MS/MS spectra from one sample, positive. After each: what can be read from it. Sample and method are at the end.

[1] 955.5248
71.0498 (58)
81.0704 (25) C6H9+
83.0497 (23) C5H7O+
85.0289 (100) C4H5O2+
93.0703 (19) C7H9+
95.0859 (25) C7H11+
97.0288 (15) C5H5O2+
105.0701 (24) C8H9+
107.0857 (24) C8H11+
109.1014 (34) C8H13+
111.0442 (32) C6H7O2+
119.0856 (24) C9H11+
121.1013 (24) C9H13+
123.1169 (33) C9H15+
129.0546 (30) C6H9O3+
133.1011 (23) C10H13+
145.1010 (19) C11H13+
159.1167 (17) C12H15+
161.1323 (17) C12H17+
435.3252 (18)
453.3361 (16)
471.3465 (42)
ID: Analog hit: Bacopasaponin C | CC(C)=CC1COC23CC4(CO2)C(CCC2C5(C)CCC(OC6OCC(O)C(OC7OC(CO)C(O)C(O)C7O)C6OC6OC(CO)C(O)C6O)C(C)(C)C5CCC24C)C3C1(C)O | [M+H]+ | delta +56.0262 | +C3H4O. Formula C49H78O18, [M+H]+. The formula is firmer than the structure. CE 27.5.

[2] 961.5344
71.0498 (60) C4H7O+
81.0704 (16) C6H9+
83.0496 (14) C5H7O+
85.0289 (100) C4H5O2+
93.0702 (14) C7H9+
95.0859 (25) C7H11+
105.0701 (12) C8H9+
107.0857 (23) C8H11+
109.1013 (23) C8H13+
119.0855 (17) C9H11+
121.1012 (20) C9H13+
123.1168 (14) C9H15+
129.0545 (27) C6H9O3+
133.1010 (19) C10H13+
135.1166 (17) C10H15+
145.1009 (11) C11H13+
147.1165 (11) C11H15+
437.3409 (18) C30H45O2+
455.3512 (57) C30H47O3+
473.3618 (69) C30H49O4+
635.4143 (40)
781.4714 (94)
ID: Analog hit: Nepasaikosaponin k | CC1OC(OC2C(COC3OC(CO)C(O)C(O)C3O)OC(OC3CCC4(C)C(CCC5(C)C4CC=C4C6CC(C)(C)CCC6(CO)C(O)CC45C)C3(C)CO)C(O)C2O)C(O)C(O)C1O | [M+H]+ | delta +15.9949 | +O. That gives C48H80O19 ([M+H]+). The scaffold is a hypothesis. CE 27.5.

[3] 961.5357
71.0498 (59) C4H7O+
81.0704 (16) C6H9+
83.0497 (14) C5H7O+
85.0289 (100) C4H5O2+
93.0703 (16) C7H9+
95.0859 (25) C7H11+
105.0701 (14) C8H9+
107.0857 (25) C8H11+
109.1014 (24) C8H13+
119.0856 (19) C9H11+
121.1012 (21) C9H13+
123.1168 (17) C9H15+
129.0545 (26) C6H9O3+
133.1011 (19) C10H13+
135.1167 (20) C10H15+
147.1166 (12) C11H15+
159.1167 (11) C12H15+
437.3409 (19) C30H45O2+
455.3514 (54) C30H47O3+
473.3619 (68) C30H49O4+
635.4142 (54)
781.4717 (61)
ID: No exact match. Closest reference: Nepasaikosaponin k, CC1OC(OC2C(COC3OC(CO)C(O)C(O)C3O)OC(OC3CCC4(C)C(CCC5(C)C4CC=C4C6CC(C)(C)CCC6(CO)C(O)CC45C)C3(C)CO)C(O)C2O)C(O)C(O)C1O ([M+H]+ 945.5417), shifted by +15.9949 (+O). So [M+H]+ of C48H80O19. The formula is firmer than the structure. CE 27.5.

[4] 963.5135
73.0290 (13) C3H5O2+
81.0704 (11) C6H9+
93.0702 (9) C7H9+
95.0859 (11) C7H11+
105.0701 (11) C8H9+
107.0857 (13) C8H11+
109.1013 (12) C8H13+
119.0856 (13) C9H11+
121.1012 (11) C9H13+
131.0854 (6) C10H11+
133.1010 (14) C10H13+
135.1167 (6) C10H15+
145.1009 (9) C11H13+
147.1165 (9) C11H15+
159.1166 (12) C12H15+
161.1323 (9) C12H17+
173.1324 (7) C13H17+
453.3355 (7) C30H45O3+
471.3465 (9) C30H47O4+
489.3567 (44) C30H49O5+
621.3985 (100) C35H57O9+
639.4090 (12) C35H59O10+
ID: Likely formula C47H78O20 ([M+H]+, ion C47H79O20+). CE 27.5.

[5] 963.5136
73.0290 (12) C3H5O2+
81.0704 (9) C6H9+
93.0702 (9) C7H9+
95.0859 (10) C7H11+
105.0701 (10) C8H9+
107.0857 (13) C8H11+
109.1013 (11) C8H13+
119.0856 (12) C9H11+
121.1012 (10) C9H13+
123.1168 (6) C9H15+
133.1010 (12) C10H13+
145.1010 (11) C11H13+
147.1165 (8) C11H15+
159.1166 (10) C12H15+
161.1322 (7) C12H17+
173.1323 (8) C13H17+
453.3355 (7) C30H45O3+
471.3460 (10) C30H47O4+
489.3568 (44) C30H49O5+
507.3678 (6) C30H51O6+
621.3986 (100) C35H57O9+
639.4093 (13) C35H59O10+
ID: Likely formula C47H78O20 ([M+H]+, ion C47H79O20+). CE 27.5.

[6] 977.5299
81.0704 (7) C6H9+
85.0289 (10) C4H5O2+
93.0703 (7) C7H9+
95.0859 (10) C7H11+
97.0287 (4) C5H5O2+
105.0701 (6) C8H9+
107.0857 (10) C8H11+
109.1014 (10) C8H13+
119.0856 (8) C9H11+
121.1013 (10) C9H13+
123.1169 (7) C9H15+
133.1011 (8) C10H13+
135.1167 (9) C10H15+
145.1010 (5) C11H13+
147.1167 (6) C11H15+
159.1167 (4) C12H15+
437.3413 (5) C30H45O2+
455.3517 (11) C30H47O3+
473.3622 (4) C30H49O4+
617.4038 (5) C36H57O8+
635.4144 (100) C36H59O9+
653.4248 (6) C36H61O10+
ID: Likely formula C48H80O20 ([M+H]+, ion C48H81O20+). CE 27.5.

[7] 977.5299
71.0498 (55) C4H7O+
81.0704 (15) C6H9+
83.0496 (23) C5H7O+
85.0289 (100) C4H5O2+
93.0702 (16) C7H9+
95.0859 (26) C7H11+
107.0857 (22) C8H11+
109.1014 (20) C8H13+
119.0856 (20) C9H11+
121.1012 (22) C9H13+
123.0804 (54) C8H11O+
129.0545 (30) C6H9O3+
133.1010 (20) C10H13+
135.1166 (18) C10H15+
137.0959 (34) C9H13O+
383.2937 (46) C26H39O2+
401.3042 (16)
453.3360 (29) C30H45O3+
471.3464 (57) C30H47O4+
489.3566 (21) C30H49O5+
779.4562 (79) C42H67O13+
797.4664 (41)
ID: Likely formula C48H80O20 ([M+H]+, ion C48H81O20+). CE 27.5.

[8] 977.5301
81.0704 (7) C6H9+
85.0289 (9) C4H5O2+
93.0703 (7) C7H9+
95.0859 (11) C7H11+
105.0701 (6) C8H9+
107.0857 (11) C8H11+
109.1014 (11) C8H13+
119.0856 (9) C9H11+
121.1012 (10) C9H13+
123.1168 (6) C9H15+
133.1010 (9) C10H13+
135.1167 (10) C10H15+
145.1010 (5) C11H13+
147.1166 (6) C11H15+
159.1166 (5) C12H15+
161.1323 (4) C12H17+
437.3408 (5)
455.3512 (10)
617.4030 (6)
635.4141 (100)
636.4177 (4)
653.4244 (6)
ID: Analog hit: Mogroside IIe | CC(CCC(OC1OC(CO)C(O)C(O)C1O)C(C)(C)O)C1CCC2(C)C3CC=C4C(CCC(OC5OC(CO)C(O)C(O)C5O)C4(C)C)C3(C)C(O)CC12C | [M+H]+ | delta +176.0321 | +C6H8O6. That gives C48H80O20 ([M+H]+). The link is tentative. CE 27.5.

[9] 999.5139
71.0498 (43) C4H7O+
81.0340 (18) C5H5O+
81.0704 (29) C6H9+
83.0496 (37) C5H7O+
85.0289 (100) C4H5O2+
93.0703 (23) C7H9+
95.0859 (33) C7H11+
97.0287 (68) C5H5O2+
105.0184 (19) C3H5O4+
107.0857 (34) C8H11+
109.1013 (37) C8H13+
111.0442 (43) C6H7O2+
119.0856 (27) C9H11+
121.1012 (30) C9H13+
123.1168 (56) C9H15+
127.0389 (39) C6H7O3+
129.0546 (26) C6H9O3+
133.1010 (22) C10H13+
135.1167 (28) C10H15+
145.0493 (21) C6H9O4+
437.3411 (28) C30H45O2+
455.3514 (90) C30H47O3+
ID: Likely formula C50H78O20 ([M+H]+, ion C50H79O20+). Class: Prenol lipids. CE 27.5.

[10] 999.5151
71.0498 (22) C4H7O+
81.0704 (21) C6H9+
83.0496 (13) C5H7O+
85.0289 (46) C4H5O2+
93.0703 (19) C7H9+
95.0859 (28) C7H11+
97.0287 (33) C5H5O2+
105.0701 (15) C8H9+
107.0857 (30) C8H11+
109.1014 (38) C8H13+
119.0856 (21) C9H11+
121.1012 (24) C9H13+
123.1169 (21) C9H15+
127.0389 (16) C6H7O3+
129.0546 (12) C6H9O3+
133.1010 (19) C10H13+
135.1167 (25) C10H15+
147.1167 (12) C11H15+
159.1166 (12) C12H15+
437.3411 (17) C30H45O2+
455.3515 (42) C30H47O3+
473.3619 (100) C30H49O4+
ID: The ion is C50H79O20+. Class: Prenol lipids. CE 27.5.

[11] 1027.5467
71.0498 (39) C4H7O+
73.0290 (22) C3H5O2+
81.0704 (16) C6H9+
83.0496 (20) C5H7O+
85.0289 (100) C4H5O2+
93.0702 (12) C7H9+
95.0859 (17) C7H11+
97.0287 (44) C5H5O2+
107.0857 (24) C8H11+
109.1013 (22) C8H13+
111.0442 (18) C6H7O2+
115.0390 (26) C5H7O3+
119.0855 (13) C9H11+
121.1012 (16) C9H13+
123.1168 (27) C9H15+
129.0545 (32) C6H9O3+
135.1167 (14) C10H15+
147.0649 (15) C6H11O4+
225.0752 (13) C11H13O5+
279.1069 (20) C11H19O8+
437.3407 (25) C30H45O2+
455.3512 (80) C30H47O3+
ID: Level 3: related to the [M+H]+ ion of Jujuboside B, CC(C)=CC1CC(C)(O)C2C3CCC4C5(C)CCC(OC6OCC(O)C(OC7OC(CO)C(O)C(O)C7OC7OCC(O)C(O)C7O)C6OC6OC(C)C(O)C(O)C6O)C(C)(C)C5CCC4(C)C34COC2(C4)O1, with -H2O (-18.0106 Da). Ion formula C52H83O20+. Suggests water lost: an anhydro form, or an in-source dehydration ion of the same compound. The formula is firmer than the structure. CE 27.5.

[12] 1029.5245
81.0340 (19) C5H5O+
81.0704 (31) C6H9+
85.0289 (80) C4H5O2+
93.0703 (21) C7H9+
95.0859 (31) C7H11+
97.0287 (28) C5H5O2+
105.0185 (31) C3H5O4+
105.0702 (19) C8H9+
107.0857 (34) C8H11+
109.0286 (23) C6H5O2+
109.1014 (44) C8H13+
119.0856 (24) C9H11+
121.1013 (28) C9H13+
123.1168 (26) C9H15+
127.0389 (51) C6H7O3+
133.1011 (20) C10H13+
135.1167 (28) C10H15+
145.0494 (21) C6H9O4+
231.0496 (20) C9H11O7+
437.3411 (36) C30H45O2+
455.3516 (58) C30H47O3+
473.3620 (100) C30H49O4+
ID: The ion is C51H81O21+. CE 27.5.

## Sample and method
Species named by the depositors: Ziziphus jujuba
Acquired on: Q Exactive
Study: Reference metabolome of Ziziphus jujuba, several tissues, redundant spectra removed
